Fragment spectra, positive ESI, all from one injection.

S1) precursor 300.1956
S, above 33% of base peak at m/z 197.083 [C13H11NO+•]	282.185 [C19H24NO+ (H2O lost)]	300.196 [precursor].
M, 8-33% at m/z 173.083 [C11H11NO+•]	184.075 [C12H10NO+]	210.091	224.107.
W, below 8% at m/z 144.080	174.088	238.122 [C16H16NO+ (C3H10O lost)].
Identity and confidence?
C19H26NO2+; most likely C19H25NO2 as [M+H]+. No structure assigned. Confidence 0.95. Retention 7.8 min.
Possible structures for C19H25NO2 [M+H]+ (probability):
- 2-[(E)-1-hydroxynon-2-enyl]-3-methyl-1H-quinolin-4-one, CCCCCCC=CC(O)c1[nH]c2ccccc2c(=O)c1C (6%)
- CCCCCC(O)C=CCc1[nH]c2ccccc2c(=O)c1C (in silico) (6%)
- something else (88%)

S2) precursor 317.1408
S, above 33% of base peak at m/z 157.076 [C10H9N2+]	193.052 [C10H10ClN2+].
M, 8-33% at m/z 130.064 [C9H8N+]	195.049	317.142 [precursor].
Annotation?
C18H22ClN2O+; most likely C18H21ClN2O as [M+H]+. No structure assigned. Confidence 0.96. Retention 11.5 min.
Possible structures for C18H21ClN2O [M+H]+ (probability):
- Cc1cc(Cl)c(NC(=O)CC2CCCCC2)c2cccnc12 (in silico) (14%)
- something else (86%)

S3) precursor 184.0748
S, above 33% of base peak at m/z 184.075 [precursor].
M, 8-33% at m/z 154.065 [C11H8N+ (CH2O lost)].
W, below 8% at m/z 115.054 [C9H7+ (C3H3NO lost)]	129.070 [C10H9+ (C2HNO lost)]	156.080 [C11H10N+ (CO lost)]	167.072 [C12H9N+•].
What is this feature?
C12H10NO+; most likely C12H9NO as [M+H]+. No structure assigned. Confidence 0.98. Retention 9.3 min.

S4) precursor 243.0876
S, above 33% of base peak at m/z 172.087 [C10H10N3+ (C2HNO2 lost)]	198.066 [C11H8N3O+ (CH3NO lost)]	243.087 [precursor].
M, 8-33% at m/z 145.076 [C9H9N2+ (C3H2N2O2 lost)].
W, below 8% at m/z 102.054	120.081.
What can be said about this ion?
lumichrome, Cc1cc2nc3[nH]c(=O)[nH]c(=O)c3nc2cc1C; C12H10N4O2, [M+H]+. No standard was run. Likely class: Pteridines and derivatives. Confidence 0.94. Retention 5.3 min.
Possible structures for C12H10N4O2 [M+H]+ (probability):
- lumichrome, Cc1cc2nc3[nH]c(=O)[nH]c(=O)c3nc2cc1C (94%)
- something else (6%)

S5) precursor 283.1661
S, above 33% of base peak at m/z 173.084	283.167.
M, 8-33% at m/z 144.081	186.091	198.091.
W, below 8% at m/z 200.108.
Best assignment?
Not annotated. Retention 11.9 min.

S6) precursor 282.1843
S, above 33% of base peak at m/z 282.185 [precursor].
M, 8-33% at m/z 173.083 [C11H11NO+•]	197.083 [C13H11NO+•]	224.107 [C15H14NO+ (C4H10 lost)].
W, below 8% at m/z 118.065 [C8H8N+]	144.080 [C10H10N+]	174.088	184.075 [C12H10NO+ (C7H14 lost)]	210.092 [C14H12NO+ (C5H12 lost)]	238.123 [C16H16NO+ (C3H8 lost)].
Best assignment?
C19H24NO+; most likely C19H23NO as [M+H]+. No structure assigned. Confidence 0.90. Retention 10.5 min.
Possible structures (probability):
- CCCCC=CC=CCc1[nH]c2ccccc2c(=O)c1C as [M+H]+ (in silico) (16%)
- 1-hydroxy-3-methyl-2-[(E)-non-2-enyl]quinolin-4-one, CCCCCCC=CCc1c(C)c(=O)c2ccccc2n1O as [M+H-H2O]+ (4%)
- something else (80%)

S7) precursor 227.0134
S, above 33% of base peak at m/z 156.068	164.026 [C9H7ClN+ (CH2ClN lost)]	192.044 [C10H9ClN2+•]	227.013 [precursor].
M, 8-33% at m/z 130.065 [C9H8N+ (CHCl2N lost)]	166.023.
W, below 8% at m/z 128.049 [C9H6N+ (CH3Cl2N lost)].
What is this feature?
C10H9Cl2N2+; most likely C10H8Cl2N2 as [M+H]+. No structure assigned. Confidence 0.97. Retention 7.2 min.
Possible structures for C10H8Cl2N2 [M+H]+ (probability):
- aminopyrrolnitrin, Nc1c(Cl)cccc1-c1c[nH]cc1Cl (40%)
- 3,7-dichloronaphthalene-2,6-diamine, Nc1cc2cc(Cl)c(N)cc2cc1Cl (3%)
- something else (57%)

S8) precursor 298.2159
S, above 33% of base peak at m/z 173.083 [C11H11NO+•]	298.217 [precursor].
W, below 8% at m/z 144.081 [C10H10N+]	186.092 [C12H12NO+]	198.092 [C13H12NO+]	200.107 [C13H14NO+ (C7H14 lost)].
What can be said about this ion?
C20H28NO+; most likely C20H27NO as [M+H]+. No structure assigned. Likely class: Quinolines and derivatives. Confidence 0.99. Retention 11.8 min.
Possible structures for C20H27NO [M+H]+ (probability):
- 2-[(E)-dec-1-enyl]-1-methylquinolin-4-one, CCCCCCCCC=Cc1cc(=O)c2ccccc2n1C (12%)
- 3-ethyl-2-non-1-enyl-1H-quinolin-4-one, CCCCCCCC=Cc1[nH]c2ccccc2c(=O)c1CC (7%)
- 2-dec-2-enyl-3-methyl-1H-quinolin-4-one, CCCCCCCC=CCc1[nH]c2ccccc2c(=O)c1C (in silico) (5%)
- something else (76%)

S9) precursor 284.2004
S, above 33% of base peak at m/z 173.083 [C11H11NO+•]	284.201 [precursor].
W, below 8% at m/z 144.081 [C10H10N+]	186.090 [C12H12NO+ (C7H14 lost)]	198.091 [C13H12NO+ (C6H14 lost)].
Best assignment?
C19H26NO+; most likely C19H25NO as [M+H]+. No structure assigned. Confidence 0.99. Retention 12.6 min.
Possible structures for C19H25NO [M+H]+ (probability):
- 3-methyl-2-[(E)-non-2-enyl]-1H-quinolin-4-one, CCCCCCC=CCc1[nH]c2ccccc2c(=O)c1C (48%)
- something else (52%)

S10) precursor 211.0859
S, above 33% of base peak at m/z 169.076 [C11H9N2+ (C2H2O lost)]	193.076 [C13H9N2+ (H2O lost)]	211.086 [precursor].
M, 8-33% at m/z 167.060 [C11H7N2+ (C2H4O lost)].
W, below 8% at m/z 70.065	115.054 [C9H7+ (C4H4N2O lost)]	140.049	142.065.
What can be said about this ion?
1-acetyl beta carboline, CC(=O)c1nccc2c1[nH]c1ccccc12; C13H10N2O, [M+H]+. No standard was run. Confidence 0.93. Retention 7.6 min.
Possible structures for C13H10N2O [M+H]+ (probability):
- 1-acetyl beta carboline, CC(=O)c1nccc2c1[nH]c1ccccc12 (93%)
- something else (7%)

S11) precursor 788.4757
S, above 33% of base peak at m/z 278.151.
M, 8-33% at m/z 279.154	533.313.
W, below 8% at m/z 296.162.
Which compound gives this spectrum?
Unassigned. Retention 9.3 min.

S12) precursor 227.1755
S, above 33% of base peak at m/z 86.096 [C5H12N+]	227.175 [precursor].
M, 8-33% at m/z 114.092 [C6H12NO+]	154.159 [C10H20N+ (C2H3NO2 lost)]	182.154 [C11H20NO+ (CH3NO lost)]	199.180 [C11H23N2O+ (CO lost)].
W, below 8% at m/z 72.044 [C3H6NO+]	98.097 [C6H12N+]	113.035.
What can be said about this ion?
Composition C12H23N2O2+; not identified further. Likely class: Carboxylic acids and derivatives. Confidence 1.00. Retention 5.7 min.

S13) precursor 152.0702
S, above 33% of base peak at m/z 79.054 [C6H7+ (C2H3NO2 lost)]	107.049 [C7H7O+ (CH3NO lost)]	135.044 [C8H7O2+ (NH3 lost)].
M, 8-33% at m/z 152.070 [precursor].
Which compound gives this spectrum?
Composition C8H10NO2+; not identified further. Confidence 1.00. Retention 1.3 min.

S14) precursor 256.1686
S, above 33% of base peak at m/z 184.075 [C12H10NO+ (C5H12 lost)]	256.169 [precursor].
M, 8-33% at m/z 173.083 [C11H11NO+•]	198.091 [C13H12NO+ (C4H10 lost)].
W, below 8% at m/z 144.080 [C10H10N+]	174.088	212.107 [C14H14NO+ (C3H8 lost)].
Annotation?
Tentative: 2-(2-Heptenyl)-3-methyl-4-quinolinol (C17H21NO, [M+H]+), CCCCC=CCc1[nH]c2ccccc2c(=O)c1C, or a close isomer. Retention 10.0 min.

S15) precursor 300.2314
S, above 33% of base peak at m/z 300.232 [precursor].
M, 8-33% at m/z 173.083 [C11H11NO+•].
W, below 8% at m/z 144.080 [C10H10N+]	174.088	186.091 [C12H12NO+]	200.107 [C13H14NO+].
What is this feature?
C20H30NO+; most likely C20H29NO as [M+H]+. No structure assigned. Likely class: Quinolines and derivatives. Confidence 0.99. Retention 12.4 min.
Possible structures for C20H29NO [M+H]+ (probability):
- 1-methyl-2-n-decylquinolin-4(1h)-one, CCCCCCCCCCc1cc(=O)c2ccccc2n1C (14%)
- something else (86%)

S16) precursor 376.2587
S, above 33% of base peak at m/z 376.260 [precursor].
M, 8-33% at m/z 209.128 [C11H17N2O2+]	292.202 [C16H26N3O2+ (C5H8O lost)]	302.186 [C17H24N3O2+ (C4H10O lost)].
W, below 8% at m/z 125.071 [C6H9N2O+]	191.118 [C11H15N2O+]	210.131	218.129 [C12H16N3O+]	275.175 [C16H23N2O2+]	343.226	358.249 [C21H32N3O2+ (H2O lost)].
Which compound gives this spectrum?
Composition C21H34N3O3+; not identified further. Confidence 0.94. Retention 9.5 min.

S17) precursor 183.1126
S, above 33% of base peak at m/z 155.118 [C8H15N2O+ (CO lost)].
M, 8-33% at m/z 86.096 [C5H12N+ (C4H3NO2 lost)]	127.123 [C7H15N2+ (C2O2 lost)]	183.113 [precursor].
W, below 8% at m/z 70.065 [C4H8N+]	99.055 [C4H7N2O+ (C5H8O lost)].
What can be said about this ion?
Composition C9H15N2O2+; not identified further. Confidence 0.99. Retention 3.3 min.
Possible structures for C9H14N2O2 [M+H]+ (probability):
- Cyclo(dehydroala-Leu), C=C1NC(=O)C(CC(C)C)NC1=O (10%)
- something else (90%)

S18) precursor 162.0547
S, above 33% of base peak at m/z 162.055 [precursor].
M, 8-33% at m/z 89.038 [C7H5+ (C2H3NO2 lost)]	116.049 [C8H6N+ (CH2O2 lost)]	144.044 [C9H6NO+ (H2O lost)].
W, below 8% at m/z 120.044 [C7H6NO+ (C2H2O lost)].
Identity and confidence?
C9H8NO2+; most likely C9H7NO2 as [M+H]+. No structure assigned. Confidence 1.00. Retention 3.9 min.

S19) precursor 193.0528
S, above 33% of base peak at m/z 130.065 [C9H8N+ (CH2ClN lost)]	157.076 [C10H9N2+ (HCl lost)]	193.053 [precursor].
W, below 8% at m/z 103.054	117.057	140.050.
Identity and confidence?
C10H10ClN2+; most likely C10H9ClN2 as [M+H]+. No structure assigned. Confidence 0.96. Retention 5.0 min.

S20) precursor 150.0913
S, above 33% of base peak at m/z 117.057 [C8H7N+•]	132.081 [C9H10N+ (H2O lost)].
M, 8-33% at m/z 105.069 [C8H9+ (CH3NO lost)]	150.091 [precursor].
W, below 8% at m/z 90.046.
Annotation?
C9H12NO+; most likely C9H11NO as [M+H]+. No structure assigned. Confidence 0.99. Retention 6.7 min.
Possible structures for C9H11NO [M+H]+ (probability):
- Cathinone, CC(N)C(=O)c1ccccc1 (36%)
- 2-amino-1-(4-methylphenyl)ethanone, Cc1ccc(C(=O)CN)cc1 (5%)
- 2-(methylamino)-1-phenylethanone, CNCC(=O)c1ccccc1 (4%)
- something else (55%)

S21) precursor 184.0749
S, above 33% of base peak at m/z 184.075 [precursor].
M, 8-33% at m/z 154.065 [C11H8N+ (CH2O lost)]	156.081 [C11H10N+ (CO lost)].
W, below 8% at m/z 103.054 [C8H7+ (C4H3NO lost)]	129.069 [C10H9+ (C2HNO lost)]	167.072 [C12H9N+•].
Best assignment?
C12H10NO+; most likely C12H9NO as [M+H]+. No structure assigned. Confidence 0.98. Retention 11.0 min.

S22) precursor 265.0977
S, above 33% of base peak at m/z 206.084 [C14H10N2+•]	265.097 [precursor].
M, 8-33% at m/z 167.060 [C11H7N2+ (C5H6O2 lost)]	247.088.
What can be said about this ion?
C16H13N2O2+; most likely C16H12N2O2 as [M+H]+. No structure assigned. Confidence 0.99. Retention 5.4 min.
Possible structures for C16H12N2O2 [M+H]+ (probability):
- Perlolyrine, OCc1ccc(-c2nccc3c2[nH]c2ccccc23)o1 (30%)
- [2-(9H-pyrido[3,4-b]indol-1-yl)furan-3-yl]methanol, OCc1ccoc1-c1nccc2c1[nH]c1ccccc12 (30%)
- OCc1ccc(-c2nccc3[nH]c4ccccc4c23)o1 (12%)
- [1-(furan-3-yl)-9H-pyrido[3,4-b]indol-6-yl]methanol, OCc1ccc2[nH]c3c(-c4ccoc4)nccc3c2c1 (4%)
- [5-(9H-pyrido[3,4-b]indol-3-yl)furan-2-yl]methanol, OCc1ccc(-c2cc3c(cn2)[nH]c2ccccc23)o1 (3%)
- something else (21%)

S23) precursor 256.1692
S, above 33% of base peak at m/z 173.083 [C11H11NO+•]	256.170 [precursor].
M, 8-33% at m/z 144.080 [C10H10N+]	184.075 [C12H10NO+ (C5H12 lost)]	186.091 [C12H12NO+ (C5H10 lost)]	198.091 [C13H12NO+ (C4H10 lost)].
W, below 8% at m/z 200.106 [C13H14NO+ (C4H8 lost)].
What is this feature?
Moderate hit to 2-(2-Heptenyl)-3-methyl-4-quinolinol, CCCCC=CCc1[nH]c2ccccc2c(=O)c1C; C17H21NO as [M+H]+. The formula is firmer than the structure. Retention 11.4 min.

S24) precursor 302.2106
S, above 33% of base peak at m/z 173.083 [C11H11NO+•]	284.201 [C19H26NO+ (H2O lost)]	302.211 [precursor].
M, 8-33% at m/z 186.090 [C12H12NO+].
W, below 8% at m/z 144.080 [C10H10N+]	198.091	200.105.
Identity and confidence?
C19H28NO2+; most likely C19H27NO2 as [M+H]+. No structure assigned. Confidence 0.96. Retention 9.2 min.
Possible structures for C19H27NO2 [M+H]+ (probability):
- CCCCCCCCCc1c(C)c(O)c2ccccc2[n+]1[O-] (26%)
- Cc1c(CCCCCCCCCO)[nH]c2ccccc2c1=O (in silico) (4%)
- something else (70%)

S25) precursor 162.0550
S, above 33% of base peak at m/z 116.049 [C8H6N+ (CH2O2 lost)]	144.044 [C9H6NO+ (H2O lost)]	162.055 [precursor].
M, 8-33% at m/z 89.038 [C7H5+ (C2H3NO2 lost)].
W, below 8% at m/z 92.049 [C6H6N+ (C3H2O2 lost)]	120.044 [C7H6NO+ (C2H2O lost)].
Which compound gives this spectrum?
C9H8NO2+; most likely C9H7NO2 as [M+H]+. No structure assigned. Confidence 1.00. Retention 4.4 min.

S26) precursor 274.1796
S, above 33% of base peak at m/z 173.083 [C11H11NO+•]	256.169 [C17H22NO+ (H2O lost)]	274.180 [precursor].
M, 8-33% at m/z 184.075	186.091 [C12H12NO+ (C5H12O lost)]	198.091.
W, below 8% at m/z 144.080 [C10H10N+]	200.106 [C13H14NO+ (C4H10O lost)]	212.107	272.164.
Best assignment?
C17H24NO2+; most likely C17H23NO2 as [M+H]+. No structure assigned. Confidence 0.98. Retention 7.4 min.
Possible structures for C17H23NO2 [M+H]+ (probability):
- Cc1c(CCCCCCCO)[nH]c2ccccc2c1=O (in silico) (10%)
- Cc1c(CCCCCC(C)O)[nH]c2ccccc2c1=O (in silico) (3%)
- something else (87%)

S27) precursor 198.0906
S, above 33% of base peak at m/z 183.067 [C12H9NO+•]	198.090 [precursor].
M, 8-33% at m/z 196.075.
W, below 8% at m/z 154.064 [C11H8N+ (C2H4O lost)]	167.072	180.079.
Which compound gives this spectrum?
Composition C13H12NO+; not identified further. Confidence 1.00. Retention 9.3 min.

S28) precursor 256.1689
S, above 33% of base peak at m/z 173.083 [C11H11NO+•]	256.169 [precursor].
M, 8-33% at m/z 144.080 [C10H10N+]	166.006	176.014	184.075 [C12H10NO+ (C5H12 lost)]	198.091 [C13H12NO+ (C4H10 lost)].
W, below 8% at m/z 104.049	133.052	150.010	185.079	186.091 [C12H12NO+ (C5H10 lost)]	193.016	211.990.
Best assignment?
Composition C17H22NO+; not identified further. Confidence 1.00. Retention 10.5 min.

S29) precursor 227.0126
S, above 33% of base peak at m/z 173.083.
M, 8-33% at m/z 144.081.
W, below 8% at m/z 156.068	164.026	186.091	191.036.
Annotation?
Unknown. Retention 7.8 min.

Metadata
Species: Burkholderia ambifaria
Instrument: impact II
Medium: LB
Strain: HI4274
Time: 24 h
Extract: ethyl acetate
Treatment: untreated control
Project: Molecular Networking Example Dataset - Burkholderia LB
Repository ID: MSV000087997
